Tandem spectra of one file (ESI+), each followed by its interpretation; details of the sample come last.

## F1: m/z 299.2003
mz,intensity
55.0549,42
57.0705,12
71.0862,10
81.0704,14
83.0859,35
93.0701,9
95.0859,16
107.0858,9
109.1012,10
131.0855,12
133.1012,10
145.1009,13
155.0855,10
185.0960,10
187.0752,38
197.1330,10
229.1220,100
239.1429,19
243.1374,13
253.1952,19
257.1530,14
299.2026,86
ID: Composition C20H27O2+; not identified further. Estimated probability 1.00. Observed at 6.1 min.
Peaks: 55.0549 C4H7+; 57.0705 C4H9+; 71.0862 C5H11+; 81.0704 C6H9+; 83.0859 C6H11+; 93.0701 C7H9+; 95.0859 C7H11+; 107.0858 C8H11+ (C12H16O2 lost); 109.1012 C8H13+ (C12H14O2 lost); 131.0855 C10H11+ (C10H16O2 lost); 133.1012 C10H13+ (C10H14O2 lost); 145.1009 C11H13+ (C9H14O2 lost); 155.0855 C12H11+ (C8H16O2 lost); 185.0960 C13H13O+ (C7H14O lost); 187.0752 C12H11O2+ (C8H16 lost); 197.1330 C15H17+ (C5H10O2 lost); 229.1220 C15H17O2+ (C5H10 lost); 239.1429 C17H19O+ (C3H8O lost); 243.1374 C16H19O2+ (C4H8 lost); 253.1952 C19H25+ (CH2O2 lost); 257.1530 C17H21O2+ (C3H6 lost); 299.2026 C20H27O2+ precursor

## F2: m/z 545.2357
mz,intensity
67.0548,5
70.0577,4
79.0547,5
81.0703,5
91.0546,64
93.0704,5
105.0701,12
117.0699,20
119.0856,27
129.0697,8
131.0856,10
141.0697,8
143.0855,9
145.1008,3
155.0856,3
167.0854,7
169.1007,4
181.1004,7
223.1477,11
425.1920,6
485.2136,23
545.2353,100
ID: C27H38NaO10+; most likely C27H38O10 as [M+Na]+. No structure assigned. Estimated probability 0.92. Observed at 6.2 min.
Peaks: 67.0548 C5H7+; 79.0547 C6H7+; 81.0703 C6H9+; 91.0546 C7H7+; 93.0704 C7H9+; 105.0701 C8H9+; 117.0699 C9H9+; 119.0856 C9H11+; 129.0697 C10H9+; 131.0856 C10H11+; 141.0697 C11H9+; 143.0855 C11H11+; 145.1008 C11H13+; 155.0856 C12H11+; 167.0854 C13H11+; 169.1007 C13H13+; 181.1004 C14H13+; 223.1477 C17H19+; 485.2136 C25H34NaO8+ (C2H4O2 lost); 545.2353 C27H38NaO10+ precursor

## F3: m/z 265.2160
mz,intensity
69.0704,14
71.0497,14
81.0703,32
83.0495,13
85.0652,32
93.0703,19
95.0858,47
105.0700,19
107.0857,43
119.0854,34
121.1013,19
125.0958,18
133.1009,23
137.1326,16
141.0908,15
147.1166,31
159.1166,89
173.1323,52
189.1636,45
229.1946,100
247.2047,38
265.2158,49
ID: Composition C17H29O2+; not identified further. Estimated probability 0.99. Observed at 6.3 min.
Peaks: 69.0704 C5H9+ (C12H20O2 lost); 71.0497 C4H7O+ (C13H22O lost); 81.0703 C6H9+ (C11H20O2 lost); 83.0495 C5H7O+ (C12H22O lost); 85.0652 C5H9O+ (C12H20O lost); 93.0703 C7H9+ (C10H20O2 lost); 95.0858 C7H11+ (C10H18O2 lost); 105.0700 C8H9+ (C9H20O2 lost); 107.0857 C8H11+ (C9H18O2 lost); 119.0854 C9H11+ (C8H18O2 lost); 121.1013 C9H13+ (C8H16O2 lost); 125.0958 C8H13O+ (C9H16O lost); 133.1009 C10H13+ (C7H16O2 lost); 137.1326 C10H17+ (C7H12O2 lost); 141.0908 C8H13O2+ (C9H16 lost); 147.1166 C11H15+ (C6H14O2 lost); 189.1636 C14H21+ (C3H8O2 lost); 229.1946 C17H25+ (2 H2O lost); 265.2158 C17H29O2+ precursor

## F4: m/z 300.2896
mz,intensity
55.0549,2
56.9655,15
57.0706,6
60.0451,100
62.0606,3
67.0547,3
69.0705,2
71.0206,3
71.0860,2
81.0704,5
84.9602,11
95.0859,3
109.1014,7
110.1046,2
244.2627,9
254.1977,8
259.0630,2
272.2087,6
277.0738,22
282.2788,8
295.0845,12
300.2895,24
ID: Composition C18H38NO2+; not identified further. Estimated probability 0.99. Observed at 6.3 min.
Peaks: 57.0706 C4H9+; 60.0451 C2H6NO+; 81.0704 C6H9+; 109.1014 C8H13+ (C10H25NO2 lost); 282.2788 C18H36NO+ (H2O lost); 300.2895 C18H38NO2+ precursor
Ranked candidates for C18H37NO2 [M+H]+: Pachastrissamine, CCCCCCCCCCCCCCC1OCC(N)C1O 20%; other 80%

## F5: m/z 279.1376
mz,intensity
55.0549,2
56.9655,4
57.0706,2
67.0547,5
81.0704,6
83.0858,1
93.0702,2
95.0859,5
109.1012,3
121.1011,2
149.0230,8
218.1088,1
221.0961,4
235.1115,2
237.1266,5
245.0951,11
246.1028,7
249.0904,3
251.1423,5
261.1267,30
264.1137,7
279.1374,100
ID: Composition C19H19O2+; not identified further. Estimated probability 1.00. Observed at 6.3 min.
Peaks: 55.0549 C4H7+; 57.0706 C4H9+; 67.0547 C5H7+; 81.0704 C6H9+ (C13H10O2 lost); 93.0702 C7H9+ (C12H10O2 lost); 95.0859 C7H11+ (C12H8O2 lost); 109.1012 C8H13+ (C11H6O2 lost); 121.1011 C9H13+ (C10H6O2 lost); 221.0961 C16H13O+ (C3H6O lost); 235.1115 C17H15O+ (C2H4O lost); 237.1266 C17H17O+ (C2H2O lost); 249.0904 C17H13O2+ (C2H6 lost); 251.1423 C18H19O+ (CO lost); 261.1267 C19H17O+ (H2O lost); 264.1137 C18H16O2+•; 279.1374 C19H19O2+ precursor

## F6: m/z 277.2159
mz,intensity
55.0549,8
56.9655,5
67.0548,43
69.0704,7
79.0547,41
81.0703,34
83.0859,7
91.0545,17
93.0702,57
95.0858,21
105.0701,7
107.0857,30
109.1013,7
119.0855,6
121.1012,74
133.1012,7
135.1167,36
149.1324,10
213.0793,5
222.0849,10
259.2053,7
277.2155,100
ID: Composition C18H29O2+; not identified further. Estimated probability 1.00. Observed at 6.4 min.
Peaks: 55.0549 C4H7+; 67.0548 C5H7+; 69.0704 C5H9+; 79.0547 C6H7+ (C12H22O2 lost); 81.0703 C6H9+ (C12H20O2 lost); 83.0859 C6H11+ (C12H18O2 lost); 91.0545 C7H7+ (C11H22O2 lost); 93.0702 C7H9+ (C11H20O2 lost); 95.0858 C7H11+ (C11H18O2 lost); 105.0701 C8H9+ (C10H20O2 lost); 107.0857 C8H11+ (C10H18O2 lost); 109.1013 C8H13+ (C10H16O2 lost); 119.0855 C9H11+ (C9H18O2 lost); 121.1012 C9H13+ (C9H16O2 lost); 133.1012 C10H13+ (C8H16O2 lost); 135.1167 C10H15+ (C8H14O2 lost); 149.1324 C11H17+ (C7H12O2 lost); 259.2053 C18H27O+ (H2O lost); 277.2155 C18H29O2+ precursor

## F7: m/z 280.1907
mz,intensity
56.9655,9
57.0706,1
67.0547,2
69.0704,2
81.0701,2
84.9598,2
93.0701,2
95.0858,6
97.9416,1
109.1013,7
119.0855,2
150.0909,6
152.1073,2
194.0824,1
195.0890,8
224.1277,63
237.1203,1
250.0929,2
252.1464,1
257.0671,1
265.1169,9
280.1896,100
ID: C16H26NO3+; most likely C16H25NO3 as [M+H]+. No structure assigned. Estimated probability 0.91. Observed at 6.4 min.
Peaks: 95.0858 C7H11+ (C9H15NO3 lost); 109.1013 C8H13+ (C8H13NO3 lost); 150.0909 C9H12NO+ (C7H14O2 lost); 195.0890 C10H13NO3+•; 224.1277 C12H18NO3+ (C4H8 lost); 280.1896 C16H26NO3+ precursor

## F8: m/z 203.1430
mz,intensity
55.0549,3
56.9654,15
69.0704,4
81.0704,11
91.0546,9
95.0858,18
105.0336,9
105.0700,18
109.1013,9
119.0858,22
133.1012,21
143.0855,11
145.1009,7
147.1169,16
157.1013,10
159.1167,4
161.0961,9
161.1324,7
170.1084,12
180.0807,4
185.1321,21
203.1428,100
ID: Composition C14H19O+; not identified further. Estimated probability 1.00. Observed at 6.4 min.
Peaks: 55.0549 C4H7+ (C10H12O lost); 69.0704 C5H9+ (C9H10O lost); 81.0704 C6H9+ (C8H10O lost); 91.0546 C7H7+ (C7H12O lost); 95.0858 C7H11+ (C7H8O lost); 105.0336 C7H5O+ (C7H14 lost); 105.0700 C8H9+ (C6H10O lost); 109.1013 C8H13+ (C6H6O lost); 119.0858 C9H11+ (C5H8O lost); 133.1012 C10H13+ (C4H6O lost); 143.0855 C11H11+ (C3H8O lost); 145.1009 C11H13+ (C3H6O lost); 147.1169 C11H15+ (C3H4O lost); 157.1013 C12H13+ (C2H6O lost); 159.1167 C12H15+ (C2H4O lost); 161.0961 C11H13O+ (C3H6 lost); 161.1324 C12H17+ (C2H2O lost); 170.1084 C13H14+•; 185.1321 C14H17+ (H2O lost); 203.1428 C14H19O+ precursor

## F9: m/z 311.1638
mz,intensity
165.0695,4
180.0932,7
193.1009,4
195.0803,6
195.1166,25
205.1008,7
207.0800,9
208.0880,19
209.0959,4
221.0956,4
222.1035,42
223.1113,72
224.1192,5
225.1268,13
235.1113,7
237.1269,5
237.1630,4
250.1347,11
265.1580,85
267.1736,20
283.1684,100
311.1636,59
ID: Composition C20H23O3+; not identified further. Estimated probability 0.97. Observed at 6.4 min.
Peaks: 165.0695 C13H9+ (C7H14O3 lost); 193.1009 C15H13+ (C5H10O3 lost); 195.0803 C14H11O+ (C6H12O2 lost); 195.1166 C15H15+ (C5H8O3 lost); 205.1008 C16H13+ (C4H10O3 lost); 207.0800 C15H11O+ (C5H12O2 lost); 208.0880 C15H12O+•; 209.0959 C15H13O+ (C5H10O2 lost); 221.0956 C16H13O+ (C4H10O2 lost); 222.1035 C16H14O+•; 223.1113 C16H15O+ (C4H8O2 lost); 225.1268 C16H17O+ (C4H6O2 lost); 235.1113 C17H15O+ (C3H8O2 lost); 237.1269 C17H17O+ (C3H6O2 lost); 250.1347 C18H18O+•; 265.1580 C19H21O+ (CH2O2 lost); 267.1736 C19H23O+ (CO2 lost); 283.1684 C19H23O2+ (CO lost); 311.1636 C20H23O3+ precursor

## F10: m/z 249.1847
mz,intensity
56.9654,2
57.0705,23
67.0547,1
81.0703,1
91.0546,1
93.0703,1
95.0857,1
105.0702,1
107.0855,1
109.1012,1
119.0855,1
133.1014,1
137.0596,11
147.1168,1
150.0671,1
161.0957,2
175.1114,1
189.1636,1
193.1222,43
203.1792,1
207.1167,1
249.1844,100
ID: Composition C16H25O2+; not identified further. Estimated probability 1.00. Observed at 6.4 min.
Peaks: 57.0705 C4H9+ (C12H16O2 lost); 137.0596 C8H9O2+ (C8H16 lost); 161.0957 C11H13O+ (C5H12O lost); 193.1222 C12H17O2+ (C4H8 lost); 249.1844 C16H25O2+ precursor

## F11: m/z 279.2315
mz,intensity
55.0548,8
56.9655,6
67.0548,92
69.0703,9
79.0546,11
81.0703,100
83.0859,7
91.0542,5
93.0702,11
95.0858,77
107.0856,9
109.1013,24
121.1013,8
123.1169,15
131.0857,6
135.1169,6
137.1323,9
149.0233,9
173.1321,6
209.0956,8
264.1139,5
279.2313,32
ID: Composition C18H31O2+; not identified further. Class: Fatty Acyls. Estimated probability 1.00. Observed at 6.5 min.
Peaks: 55.0548 C4H7+; 67.0548 C5H7+; 69.0703 C5H9+; 79.0546 C6H7+; 81.0703 C6H9+ (C12H22O2 lost); 83.0859 C6H11+ (C12H20O2 lost); 91.0542 C7H7+ (C11H24O2 lost); 93.0702 C7H9+ (C11H22O2 lost); 95.0858 C7H11+ (C11H20O2 lost); 107.0856 C8H11+ (C10H20O2 lost); 109.1013 C8H13+ (C10H18O2 lost); 121.1013 C9H13+ (C9H18O2 lost); 123.1169 C9H15+ (C9H16O2 lost); 131.0857 C10H11+ (C8H20O2 lost); 135.1169 C10H15+ (C8H16O2 lost); 137.1323 C10H17+ (C8H14O2 lost); 279.2313 C18H31O2+ precursor

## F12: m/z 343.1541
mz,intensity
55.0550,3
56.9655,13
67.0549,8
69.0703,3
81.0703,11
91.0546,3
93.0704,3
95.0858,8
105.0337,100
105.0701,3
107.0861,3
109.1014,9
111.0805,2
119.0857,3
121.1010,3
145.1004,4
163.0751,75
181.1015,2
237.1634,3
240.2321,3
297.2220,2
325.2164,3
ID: Composition C20H23O5+; not identified further. Estimated probability 0.99. Observed at 6.5 min.
Peaks: 67.0549 C5H7+; 81.0703 C6H9+; 95.0858 C7H11+; 105.0337 C7H5O+; 109.1014 C8H13+; 163.0751 C10H11O2+ (C10H12O3 lost)
Ranked candidates for C20H22O5 [M+H]+: Di(propylene glycol) dibenzoate, CC(COCC(C)OC(=O)c1ccccc1)OC(=O)c1ccccc1 30%; 2-(2-benzoyloxypropoxy)propyl benzoate, CC(COC(=O)c1ccccc1)OCC(C)OC(=O)c1ccccc1 22%; 3-(3-benzoyloxypropoxy)propyl benzoate, O=C(OCCCOCCCOC(=O)c1ccccc1)c1ccccc1 12%; 2-(1-benzoyloxypropan-2-yloxy)propyl benzoate, CC(COC(=O)c1ccccc1)OC(C)COC(=O)c1ccccc1 6%; other 30%

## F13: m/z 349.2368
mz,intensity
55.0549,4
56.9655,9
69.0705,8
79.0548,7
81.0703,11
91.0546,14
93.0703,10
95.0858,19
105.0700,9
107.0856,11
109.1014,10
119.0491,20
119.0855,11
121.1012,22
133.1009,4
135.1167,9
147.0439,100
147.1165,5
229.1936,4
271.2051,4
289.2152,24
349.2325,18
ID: Composition C21H33O4+; not identified further. Estimated probability 0.99. Observed at 6.5 min.
Peaks: 55.0549 C4H7+; 69.0705 C5H9+; 79.0548 C6H7+; 81.0703 C6H9+; 91.0546 C7H7+; 93.0703 C7H9+; 95.0858 C7H11+; 105.0700 C8H9+; 107.0856 C8H11+; 109.1014 C8H13+; 119.0491 C8H7O+; 119.0855 C9H11+; 121.1012 C9H13+; 135.1167 C10H15+; 147.0439 C9H7O2+; 147.1165 C11H15+; 271.2051 C19H27O+ (C2H6O3 lost)

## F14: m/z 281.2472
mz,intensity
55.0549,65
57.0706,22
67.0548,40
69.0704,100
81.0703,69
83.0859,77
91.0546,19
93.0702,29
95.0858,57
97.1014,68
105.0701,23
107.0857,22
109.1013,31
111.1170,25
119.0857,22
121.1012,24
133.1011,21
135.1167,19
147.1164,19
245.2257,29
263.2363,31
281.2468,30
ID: Composition C18H33O2+; not identified further. Estimated probability 1.00. Observed at 6.5 min.
Peaks: 55.0549 C4H7+; 57.0706 C4H9+; 67.0548 C5H7+; 69.0704 C5H9+; 81.0703 C6H9+; 83.0859 C6H11+ (C12H22O2 lost); 91.0546 C7H7+ (C11H26O2 lost); 93.0702 C7H9+ (C11H24O2 lost); 95.0858 C7H11+ (C11H22O2 lost); 97.1014 C7H13+ (C11H20O2 lost); 105.0701 C8H9+ (C10H24O2 lost); 107.0857 C8H11+ (C10H22O2 lost); 109.1013 C8H13+ (C10H20O2 lost); 111.1170 C8H15+ (C10H18O2 lost); 119.0857 C9H11+ (C9H22O2 lost); 121.1012 C9H13+ (C9H20O2 lost); 133.1011 C10H13+ (C8H20O2 lost); 135.1167 C10H15+ (C8H18O2 lost); 147.1164 C11H15+ (C7H18O2 lost); 245.2257 C18H29+ (2 H2O lost); 263.2363 C18H31O+ (H2O lost); 281.2468 C18H33O2+ precursor

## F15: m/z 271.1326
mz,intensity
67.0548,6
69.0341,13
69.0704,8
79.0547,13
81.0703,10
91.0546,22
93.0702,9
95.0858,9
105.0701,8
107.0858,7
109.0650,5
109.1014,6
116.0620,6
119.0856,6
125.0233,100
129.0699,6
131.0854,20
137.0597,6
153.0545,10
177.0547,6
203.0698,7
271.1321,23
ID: Composition C17H19O3+; not identified further. Estimated probability 0.99. Observed at 6.6 min.
Peaks: 67.0548 C5H7+; 69.0341 C4H5O+; 69.0704 C5H9+; 79.0547 C6H7+ (C11H12O3 lost); 81.0703 C6H9+ (C11H10O3 lost); 91.0546 C7H7+ (C10H12O3 lost); 93.0702 C7H9+ (C10H10O3 lost); 95.0858 C7H11+ (C10H8O3 lost); 105.0701 C8H9+ (C9H10O3 lost); 107.0858 C8H11+ (C9H8O3 lost); 109.0650 C7H9O+ (C10H10O2 lost); 109.1014 C8H13+ (C9H6O3 lost); 119.0856 C9H11+ (C8H8O3 lost); 125.0233 C6H5O3+ (C11H14 lost); 129.0699 C10H9+ (C7H10O3 lost); 131.0854 C10H11+ (C7H8O3 lost); 137.0597 C8H9O2+ (C9H10O lost); 153.0545 C8H9O3+ (C9H10 lost); 177.0547 C10H9O3+ (C7H10 lost); 203.0698 C12H11O3+ (C5H8 lost); 271.1321 C17H19O3+ precursor

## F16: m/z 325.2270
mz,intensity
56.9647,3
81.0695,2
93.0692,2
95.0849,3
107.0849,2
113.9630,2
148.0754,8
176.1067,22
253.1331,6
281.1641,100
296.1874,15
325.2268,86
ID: Composition C21H29N2O+; not identified further. Estimated probability 1.00. Observed at 6.6 min.
Peaks: 148.0754 C9H10NO+ (C12H19N lost); 176.1067 C11H14NO+ (C10H15N lost); 253.1331 C16H17N2O+ (C5H12 lost); 281.1641 C18H21N2O+ (C3H8 lost); 296.1874 C19H24N2O+•; 325.2268 C21H29N2O+ precursor

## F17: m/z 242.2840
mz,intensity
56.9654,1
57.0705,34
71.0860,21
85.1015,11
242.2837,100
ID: Composition C16H36N+; not identified further. Estimated probability 1.00. Observed at 6.6 min.
Peaks: 57.0705 C4H9+ (C12H27N lost); 71.0860 C5H11+ (C11H25N lost); 85.1015 C6H13+ (C10H23N lost); 242.2837 C16H36N+ precursor

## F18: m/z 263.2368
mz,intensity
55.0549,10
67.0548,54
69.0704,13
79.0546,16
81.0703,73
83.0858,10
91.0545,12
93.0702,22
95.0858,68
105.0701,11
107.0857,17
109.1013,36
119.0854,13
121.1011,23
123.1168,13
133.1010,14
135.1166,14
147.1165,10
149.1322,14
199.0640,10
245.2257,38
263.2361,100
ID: Composition C18H31O+; not identified further. Estimated probability 1.00. May be an in-source fragment of F14. Observed at 6.6 min.
Peaks: 55.0549 C4H7+; 67.0548 C5H7+ (C13H24O lost); 69.0704 C5H9+ (C13H22O lost); 79.0546 C6H7+ (C12H24O lost); 81.0703 C6H9+ (C12H22O lost); 83.0858 C6H11+ (C12H20O lost); 91.0545 C7H7+ (C11H24O lost); 93.0702 C7H9+ (C11H22O lost); 95.0858 C7H11+ (C11H20O lost); 105.0701 C8H9+ (C10H22O lost); 107.0857 C8H11+ (C10H20O lost); 109.1013 C8H13+ (C10H18O lost); 119.0854 C9H11+ (C9H20O lost); 121.1011 C9H13+ (C9H18O lost); 123.1168 C9H15+ (C9H16O lost); 133.1010 C10H13+ (C8H18O lost); 135.1166 C10H15+ (C8H16O lost); 147.1165 C11H15+ (C7H16O lost); 149.1322 C11H17+ (C7H14O lost); 245.2257 C18H29+ (H2O lost); 263.2361 C18H31O+ precursor

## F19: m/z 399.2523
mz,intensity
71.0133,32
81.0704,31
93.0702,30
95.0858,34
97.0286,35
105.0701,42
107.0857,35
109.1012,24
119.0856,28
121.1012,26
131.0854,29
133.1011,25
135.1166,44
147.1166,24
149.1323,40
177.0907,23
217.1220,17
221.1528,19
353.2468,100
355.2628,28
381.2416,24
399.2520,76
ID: Composition C25H35O4+; not identified further. Estimated probability 0.98. Observed at 6.6 min.
Peaks: 71.0133 C3H3O2+; 81.0704 C6H9+; 93.0702 C7H9+; 95.0858 C7H11+; 97.0286 C5H5O2+; 105.0701 C8H9+; 107.0857 C8H11+; 109.1012 C8H13+; 119.0856 C9H11+; 121.1012 C9H13+; 131.0854 C10H11+; 133.1011 C10H13+; 135.1166 C10H15+; 147.1166 C11H15+; 149.1323 C11H17+; 177.0907 C11H13O2+; 217.1220 C14H17O2+ (C11H18O2 lost); 353.2468 C24H33O2+ (CH2O2 lost); 355.2628 C24H35O2+ (CO2 lost); 381.2416 C25H33O3+ (H2O lost); 399.2520 C25H35O4+ precursor

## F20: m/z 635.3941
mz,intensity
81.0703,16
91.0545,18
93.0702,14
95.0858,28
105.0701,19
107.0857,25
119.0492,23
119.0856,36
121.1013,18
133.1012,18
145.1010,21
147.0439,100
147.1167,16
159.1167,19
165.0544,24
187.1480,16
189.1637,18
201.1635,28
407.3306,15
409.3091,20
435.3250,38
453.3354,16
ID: C39H55O7+; most likely C39H54O7 as [M+H]+. No structure assigned. Estimated probability 0.98. Observed at 6.6 min.
Peaks: 81.0703 C6H9+; 91.0545 C7H7+; 93.0702 C7H9+; 95.0858 C7H11+; 105.0701 C8H9+; 107.0857 C8H11+; 119.0492 C8H7O+; 119.0856 C9H11+; 121.1013 C9H13+; 133.1012 C10H13+; 145.1010 C11H13+; 147.0439 C9H7O2+; 147.1167 C11H15+; 159.1167 C12H15+; 165.0544 C9H9O3+; 187.1480 C14H19+; 189.1637 C14H21+; 201.1635 C15H21+; 407.3306 C29H43O+; 409.3091 C28H41O2+; 435.3250 C30H43O2+; 453.3354 C30H45O3+ (C9H10O4 lost)

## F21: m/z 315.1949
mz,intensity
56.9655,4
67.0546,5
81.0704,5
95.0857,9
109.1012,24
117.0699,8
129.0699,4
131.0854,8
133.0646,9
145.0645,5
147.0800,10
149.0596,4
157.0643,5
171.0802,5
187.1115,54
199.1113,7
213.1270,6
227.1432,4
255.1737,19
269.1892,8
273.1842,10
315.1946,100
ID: C20H27O3+; most likely C20H26O3 as [M+H]+. No structure assigned. Estimated probability 0.82. Observed at 6.6 min.
Peaks: 67.0546 C5H7+; 81.0704 C6H9+; 95.0857 C7H11+; 109.1012 C8H13+; 117.0699 C9H9+ (C11H18O3 lost); 129.0699 C10H9+ (C10H18O3 lost); 131.0854 C10H11+ (C10H16O3 lost); 133.0646 C9H9O+ (C11H18O2 lost); 145.0645 C10H9O+ (C10H18O2 lost); 147.0800 C10H11O+ (C10H16O2 lost); 149.0596 C9H9O2+ (C11H18O lost); 157.0643 C11H9O+ (C9H18O2 lost); 171.0802 C12H11O+ (C8H16O2 lost); 187.1115 C13H15O+ (C7H12O2 lost); 199.1113 C14H15O+ (C6H12O2 lost); 213.1270 C15H17O+ (C5H10O2 lost); 227.1432 C16H19O+ (C4H8O2 lost); 255.1737 C18H23O+ (C2H4O2 lost); 269.1892 C19H25O+ (CH2O2 lost); 273.1842 C18H25O2+ (C2H2O lost); 315.1946 C20H27O3+ precursor
Ranked candidates: CC(C)c1ccc2c(c1)C(=O)CC1C(C)(C(=O)O)CCCC21C as [M+H]+ 25%; CC(C)c1ccc2c(c1)C(=O)CC1C(C)(OC=O)CCCC21C as [M+H]+ 19%; CC(C)c1ccc2c(c1)C(OO)CC1C(C)(C(=O)O)CCCC21C as [M+H-H2O]+ 6%; COC(=O)C1(C)CCCC2(C)c3cc(C(C)=O)ccc3CCC12 as [M+H]+ 3%; C=CCOc1ccc2c(c1)C1(C)CCCC(C)(C(=O)O)C1CC2 as [M+H]+ 3%; other 44%

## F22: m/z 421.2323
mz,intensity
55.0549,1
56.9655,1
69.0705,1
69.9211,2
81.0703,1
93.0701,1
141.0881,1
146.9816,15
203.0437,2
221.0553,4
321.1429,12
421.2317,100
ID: C18H39NaO7P+; most likely C18H39O7P as [M+Na]+. No structure assigned. Class: Organic phosphoric acids and derivatives. Estimated probability 0.99. Observed at 6.7 min.
Peaks: 81.0703 C6H9+; 141.0881 C6H14NaO2+; 146.9816 C2H5NaO4P+; 203.0437 C6H13NaO4P+; 221.0553 C6H15NaO5P+; 321.1429 C12H27NaO6P+ (C6H12O lost); 421.2317 C18H39NaO7P+ precursor
Ranked candidates for C18H39O7P [M+Na]+: Tri(butoxyethyl)phosphate, CCCCOCCOP(=O)(OCCOCCCC)OCCOCCCC 17%; other 83%

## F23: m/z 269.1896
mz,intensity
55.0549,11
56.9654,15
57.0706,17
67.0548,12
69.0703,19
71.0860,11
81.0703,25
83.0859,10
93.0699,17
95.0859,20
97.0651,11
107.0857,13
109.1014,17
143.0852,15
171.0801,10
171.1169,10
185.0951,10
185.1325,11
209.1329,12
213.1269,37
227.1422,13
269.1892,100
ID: Composition C19H25O+; not identified further. Estimated probability 1.00. Observed at 6.7 min.
Peaks: 55.0549 C4H7+; 57.0706 C4H9+; 67.0548 C5H7+; 69.0703 C5H9+; 71.0860 C5H11+ (C14H14O lost); 81.0703 C6H9+ (C13H16O lost); 83.0859 C6H11+ (C13H14O lost); 93.0699 C7H9+ (C12H16O lost); 95.0859 C7H11+ (C12H14O lost); 97.0651 C6H9O+ (C13H16 lost); 107.0857 C8H11+ (C11H14O lost); 109.1014 C8H13+ (C11H12O lost); 143.0852 C11H11+ (C8H14O lost); 171.0801 C12H11O+ (C7H14 lost); 171.1169 C13H15+ (C6H10O lost); 185.1325 C14H17+ (C5H8O lost); 209.1329 C16H17+ (C3H8O lost); 213.1269 C15H17O+ (C4H8 lost); 269.1892 C19H25O+ precursor

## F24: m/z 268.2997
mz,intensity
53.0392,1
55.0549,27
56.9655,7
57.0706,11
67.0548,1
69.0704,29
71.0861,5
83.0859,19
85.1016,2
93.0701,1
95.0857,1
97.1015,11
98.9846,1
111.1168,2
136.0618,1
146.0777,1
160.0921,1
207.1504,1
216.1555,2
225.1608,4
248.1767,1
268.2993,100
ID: Composition C18H38N+; not identified further. Estimated probability 1.00. Observed at 6.7 min.
Peaks: 55.0549 C4H7+; 57.0706 C4H9+; 69.0704 C5H9+ (C13H29N lost); 71.0861 C5H11+ (C13H27N lost); 83.0859 C6H11+ (C12H27N lost); 85.1016 C6H13+ (C12H25N lost); 97.1015 C7H13+ (C11H25N lost); 111.1168 C8H15+ (C10H23N lost); 268.2993 C18H38N+ precursor

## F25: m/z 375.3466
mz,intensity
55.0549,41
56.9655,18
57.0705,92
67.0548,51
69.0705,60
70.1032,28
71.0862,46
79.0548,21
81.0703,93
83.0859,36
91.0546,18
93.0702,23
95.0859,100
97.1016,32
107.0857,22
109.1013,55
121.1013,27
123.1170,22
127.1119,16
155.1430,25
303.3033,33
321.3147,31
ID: Level 3: related to MG 18:0, with +CH4 (+16.0313 Da). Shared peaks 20, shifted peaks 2. That gives C22H46O4 ([M+H]+). The link is tentative. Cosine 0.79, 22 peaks. Observed at 6.8 min.
Peaks: 55.0549 C4H7+; 57.0705 C4H9+; 67.0548 C5H7+; 69.0705 C5H9+; 71.0862 C5H11+; 79.0548 C6H7+; 81.0703 C6H9+; 83.0859 C6H11+; 93.0702 C7H9+; 95.0859 C7H11+; 97.1016 C7H13+; 107.0857 C8H11+; 109.1013 C8H13+; 121.1013 C9H13+; 123.1170 C9H15+

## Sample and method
MS platform: Q Exactive Plus
Setting: city: Ladera Ranch
Method: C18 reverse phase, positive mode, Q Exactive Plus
Material: backyard soil
State: CA
Extract: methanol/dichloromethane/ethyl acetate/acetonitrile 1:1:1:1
Dataset: Universtiy of Oklahoma USA soils 2019
Tags: soil, citizen science
